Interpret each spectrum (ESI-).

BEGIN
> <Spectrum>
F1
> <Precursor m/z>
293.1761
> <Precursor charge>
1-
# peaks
	96.9589 [24]
	136.0880 [26]
	177.0917 [8] "C11H13O2-"
	192.1146 [24] "C12H16O2-•"
	193.1591 [54] "C13H21O-"
	220.1465 [57] "C14H20O2-•"
	221.1542 [100] "C14H21O2-"
	236.1049 [79] "C13H16O4-•"
	249.1841 [17]
	293.1765 [51] "C17H25O4- (precursor)"
END
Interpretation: The ion is best explained as C17H25O4-. Observed at 243 s. Energy setting: 40.

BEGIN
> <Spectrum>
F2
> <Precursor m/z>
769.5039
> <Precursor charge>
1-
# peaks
	59.0126 [4]
	78.9579 [6]
	152.9954 [10] "C3H6O5P-"
	253.2173 [47] "C16H29O2-"
	277.2170 [44] "C18H29O2-"
	279.2329 [100] "C18H31O2-"
	281.2485 [64] "C18H33O2-"
	301.8050 [4]
	305.2488 [37] "C20H33O2-"
	769.5046 [50] "C42H74O10P- (precursor)"
END
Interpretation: Level 3: PG 36:4 | C42H75O10P | [M-H]-. Only the total of carbons and double bonds is known. Observed at 242 s. Energy setting: 40.

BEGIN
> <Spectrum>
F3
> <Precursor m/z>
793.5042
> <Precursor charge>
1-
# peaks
	59.0128 [8]
	78.9580 [10] "O3P-"
	152.9949 [13] "C3H6O5P-"
	253.2173 [100] "C16H29O2-"
	279.2327 [60] "C18H31O2-"
	281.2491 [17] "C18H33O2-"
	301.2190 [10]
	303.2325 [40] "C20H31O2-"
	329.2491 [57] "C22H33O2-"
	793.5049 [52] "C44H74O10P- (precursor)"
END
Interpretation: Level 3: PG 38:6 | C44H75O10P | [M-H]-. Only the total of carbons and double bonds is known. Observed at 237 s. Energy setting: 40.

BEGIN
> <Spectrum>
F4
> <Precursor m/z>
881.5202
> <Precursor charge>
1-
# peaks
	78.9578 [87]
	96.9685 [15]
	152.9950 [29] "C3H6O5P-"
	216.0436 [7]
	241.0113 [36] "C6H10O8P-"
	279.2328 [41] "C18H31O2-"
	301.7892 [16]
	303.2335 [18] "C20H31O2-"
	575.5441 [7]
	881.5189 [100] "C47H78O13P- (precursor)"
END
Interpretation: phosphatidylinositol; PI 18:2_20:4; C47H79O13P; [M-H]-. Observed at 248 s. Energy setting: 40.

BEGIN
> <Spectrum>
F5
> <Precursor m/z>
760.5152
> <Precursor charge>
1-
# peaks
	59.0126 [34]
	78.9578 [11]
	119.0349 [8] "C4H7O4-"
	146.1234 [8]
	225.1857 [100] "C14H25O2-"
	253.2174 [69] "C16H29O2-"
	301.7973 [10]
	609.1972 [8]
	637.4989 [9]
	686.4787 [48]
END
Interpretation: Level 3: PC 14:1_16:1 | C38H72NO8P | [M+CH3COO]-. Observed at 248 s. Energy setting: 40.

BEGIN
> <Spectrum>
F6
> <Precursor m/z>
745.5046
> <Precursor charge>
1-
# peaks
	78.9580 [5]
	152.9954 [5] "C3H6O5P-"
	183.9442 [3]
	253.1864 [3]
	253.2171 [96] "C16H29O2-"
	281.2488 [100] "C18H33O2-"
	301.7863 [5]
	333.1184 [3]
	491.4121 [3]
	745.5031 [39] "C40H74O10P- (precursor)"
END
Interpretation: Lipid: PG 16:1_18:1 (C40H75O10P, [M-H]-). Observed at 244 s. Energy setting: 40.

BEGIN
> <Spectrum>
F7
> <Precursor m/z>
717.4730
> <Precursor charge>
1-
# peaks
	78.9579 [53]
	152.9953 [9] "C3H6O5P-"
	168.0422 [8]
	180.9247 [4]
	253.2174 [100] "C16H29O2-"
	301.7764 [12]
	326.1768 [4]
	474.1080 [5]
	657.4992 [27]
	717.4693 [38] "C38H70O10P- (precursor)"
END
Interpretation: [M-H]- of PG 16:1_16:1, C38H71O10P (rule-based lipid annotation). Observed at 238 s. Energy setting: 40.

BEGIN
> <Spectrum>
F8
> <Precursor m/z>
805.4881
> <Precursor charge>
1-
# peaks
	78.9580 [97] "O3P-"
	96.9681 [26]
	152.9946 [35]
	241.0116 [31] "C6H10O8P-"
	247.9144 [21]
	253.2183 [66]
	281.2476 [39] "C18H33O2-"
	301.7840 [39]
	335.9669 [26]
	805.4889 [100] "C41H74O13P- (precursor)"
END
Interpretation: [M-H]- of PI 16:1_16:1, C41H75O13P (rule-based lipid annotation). Double-bond positions are not determined. Observed at 239 s. Energy setting: 40.

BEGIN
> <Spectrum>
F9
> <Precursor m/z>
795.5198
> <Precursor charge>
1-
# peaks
	78.9579 [7]
	152.9948 [5] "C3H6O5P-"
	253.2162 [21] "C16H29O2-"
	279.2327 [100] "C18H31O2-"
	281.2497 [18]
	301.7744 [5]
	303.2338 [18]
	305.2488 [90] "C20H33O2-"
	331.2661 [11]
	795.5165 [47] "C44H76O10P- (precursor)"
END
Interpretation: PG 18:2_20:3, C44H77O10P, [M-H]-; phosphatidylglycerol (or its isomer BMP) by its class-specific fragments. Chain lengths come from the fragments; sn-positions and double-bond positions are open. Observed at 246 s. Energy setting: 40.

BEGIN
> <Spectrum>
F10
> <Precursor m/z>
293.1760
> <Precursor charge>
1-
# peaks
	71.0129 [9] "C3H3O2-"
	96.9585 [18]
	136.0880 [18]
	192.1152 [26] "C12H16O2-•"
	193.1590 [45] "C13H21O-"
	220.1463 [50] "C14H20O2-•"
	221.1543 [100] "C14H21O2-"
	236.1050 [74] "C13H16O4-•"
	249.1864 [23] "C16H25O2-"
	293.1772 [47] "C17H25O4- (precursor)"
END
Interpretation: Precursor ion composition C17H25O4-; no structure assigned. Observed at 238 s. Energy setting: 40.

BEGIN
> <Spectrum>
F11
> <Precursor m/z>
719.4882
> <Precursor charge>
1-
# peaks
	59.0127 [4]
	78.9577 [44]
	152.9949 [9] "C3H6O5P-"
	168.0421 [11] "C8H8O4-•"
	227.2014 [11] "C14H27O2-"
	253.2170 [100] "C16H29O2-"
	255.2327 [96] "C16H31O2-"
	281.2491 [10] "C18H33O2-"
	645.4980 [24]
	719.4889 [39] "C38H72O10P- (precursor)"
END
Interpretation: [M-H]- of PG 16:0_16:1, C38H73O10P (rule-based lipid annotation). Double-bond positions are not determined. Observed at 247 s. Energy setting: 40.

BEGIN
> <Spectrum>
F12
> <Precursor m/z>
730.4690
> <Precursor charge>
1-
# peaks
	78.9581 [99] "O3P-"
	152.9952 [100] "C3H6O5P-"
	253.2170 [41] "C16H29O2-"
	255.2325 [56] "C16H31O2-"
	281.2474 [31] "C18H33O2-"
	315.2639 [28]
	643.4392 [63]
END
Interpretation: [M-H]- of PS 32:2, C38H70NO10P. Observed at 245 s. Energy setting: 40.

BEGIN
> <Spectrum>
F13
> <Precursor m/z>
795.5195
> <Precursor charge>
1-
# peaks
	59.0126 [4]
	78.9581 [9] "O3P-"
	152.9957 [9] "C3H6O5P-"
	279.2332 [44] "C18H31O2-"
	281.2484 [100] "C18H33O2-"
	301.7901 [5]
	303.2330 [63] "C20H31O2-"
	303.2697 [5] "C21H35O-"
	305.2488 [36] "C20H33O2-"
	795.5220 [44] "C44H76O10P- (precursor)"
END
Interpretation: Fragments are those of a phosphatidylglycerol (or its isomer BMP). Mass fits PG 38:5, C44H77O10P, as [M-H]-. Only the total of carbons and double bonds is known. Observed at 250 s. Energy setting: 40.

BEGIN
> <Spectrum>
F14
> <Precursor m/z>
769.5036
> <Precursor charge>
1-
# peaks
	253.2173 [100] "C16H29O2-"
	255.2328 [34] "C16H31O2-"
	277.2174 [28] "C18H29O2-"
	279.2330 [72] "C18H31O2-"
	281.2480 [40] "C18H33O2-"
	301.7786 [12]
	303.2312 [30]
	305.2482 [99] "C20H33O2-"
	307.2635 [14] "C20H35O2-"
	769.5009 [71] "C42H74O10P- (precursor)"
END
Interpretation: Likely formula C42H75O10P ([M-H]-, ion C42H74O10P-). Likely class: Glycerophospholipids. Observed at 247 s. Energy setting: 40.

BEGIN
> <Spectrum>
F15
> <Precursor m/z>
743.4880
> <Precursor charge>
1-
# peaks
	78.9581 [48] "O3P-"
	223.1282 [23]
	253.2169 [66] "C16H29O2-"
	279.2331 [100] "C18H31O2-"
	301.7982 [37]
	384.6616 [31]
	616.0501 [27]
	732.2184 [26]
	743.4860 [69] "C40H72O10P- (precursor)"
END
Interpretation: Likely formula C40H73O10P ([M-H]-, ion C40H72O10P-). Likely class: Glycerophospholipids. Observed at 246 s. Energy setting: 40.

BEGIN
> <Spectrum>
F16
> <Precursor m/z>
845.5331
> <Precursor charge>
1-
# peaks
	61.9872 [9]
	78.9580 [12] "O3P-"
	283.2404 [14]
	307.2643 [100] "C20H35O2-"
	327.2330 [44] "C22H31O2-"
	402.8800 [11]
	845.5324 [30] "C48H78O10P- (precursor)"
END
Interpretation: Likely formula C48H79O10P ([M-H]-, ion C48H78O10P-). Likely class: Glycerophospholipids. Observed at 246 s. Energy setting: 40.

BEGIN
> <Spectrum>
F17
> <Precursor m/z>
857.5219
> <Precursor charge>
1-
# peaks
	78.9578 [75]
	96.9684 [23]
	241.0123 [28] "C6H10O8P-"
	253.2174 [32] "C16H29O2-"
	279.2330 [29] "C18H31O2-"
	281.2486 [37] "C18H33O2-"
	301.7925 [27]
	319.2647 [32] "C21H35O2-"
	602.7345 [18]
	857.5208 [100] "C45H78O13P- (precursor)"
END
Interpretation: PI 36:4, C45H79O13P, [M-H]-; phosphatidylinositol by its class-specific fragments. Only the total of carbons and double bonds is known. Observed at 249 s. Energy setting: 40.

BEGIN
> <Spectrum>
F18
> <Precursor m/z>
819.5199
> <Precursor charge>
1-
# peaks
	59.0126 [4]
	78.9578 [8]
	152.9951 [10] "C3H6O5P-"
	279.2328 [11] "C18H31O2-"
	281.2484 [100] "C18H33O2-"
	283.2426 [14] "C21H31-"
	327.2328 [48] "C22H31O2-"
	329.2473 [5] "C22H33O2-"
	776.3087 [2]
	819.5207 [26] "C46H76O10P- (precursor)"
END
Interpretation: phosphatidylglycerol (or its isomer BMP); PG 18:1_22:6; C46H77O10P; [M-H]-. Double-bond positions are not determined. Observed at 249 s. Energy setting: 40.

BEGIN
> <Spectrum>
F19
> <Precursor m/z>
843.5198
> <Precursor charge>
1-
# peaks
	59.0127 [12]
	78.9581 [18] "O3P-"
	283.2448 [16]
	301.7811 [17]
	303.2334 [41] "C20H31O2-"
	305.2486 [100] "C20H33O2-"
	327.2326 [45] "C22H31O2-"
	329.2494 [28]
	501.3591 [8] "C31H49O5-"
	843.5163 [35] "C48H76O10P- (precursor)"
END
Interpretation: Likely formula C48H77O10P ([M-H]-, ion C48H76O10P-). Likely class: Glycerophospholipids. Observed at 242 s. Energy setting: 40.

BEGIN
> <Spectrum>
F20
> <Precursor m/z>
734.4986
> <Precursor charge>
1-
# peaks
	59.0127 [32]
	78.9582 [13] "O3P-"
	199.1707 [30] "C12H23O2-"
	225.1855 [100] "C14H25O2-"
	227.2025 [48]
	253.2177 [27] "C16H29O2-"
	301.7979 [18]
	324.9574 [12]
	541.4099 [12] "C31H57O7-"
	660.4608 [51] "C35H67NO8P-"
END
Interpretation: Fragments are those of a phosphatidylcholine. Mass fits PC 28:1, C36H70NO8P, as [M+CH3COO]-. Observed at 243 s. Energy setting: 40.

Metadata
Organism or sample type: Homo sapiens
Instrument: Thermo Q Exactive HF hybrid Orbitrap
Study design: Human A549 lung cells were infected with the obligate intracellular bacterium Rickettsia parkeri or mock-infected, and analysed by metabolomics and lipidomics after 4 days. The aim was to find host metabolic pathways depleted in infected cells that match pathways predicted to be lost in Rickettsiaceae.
This injection: strain: A549; material: A549 cells; time: 4 days; treatment: mock infection (DMEM only)
Study: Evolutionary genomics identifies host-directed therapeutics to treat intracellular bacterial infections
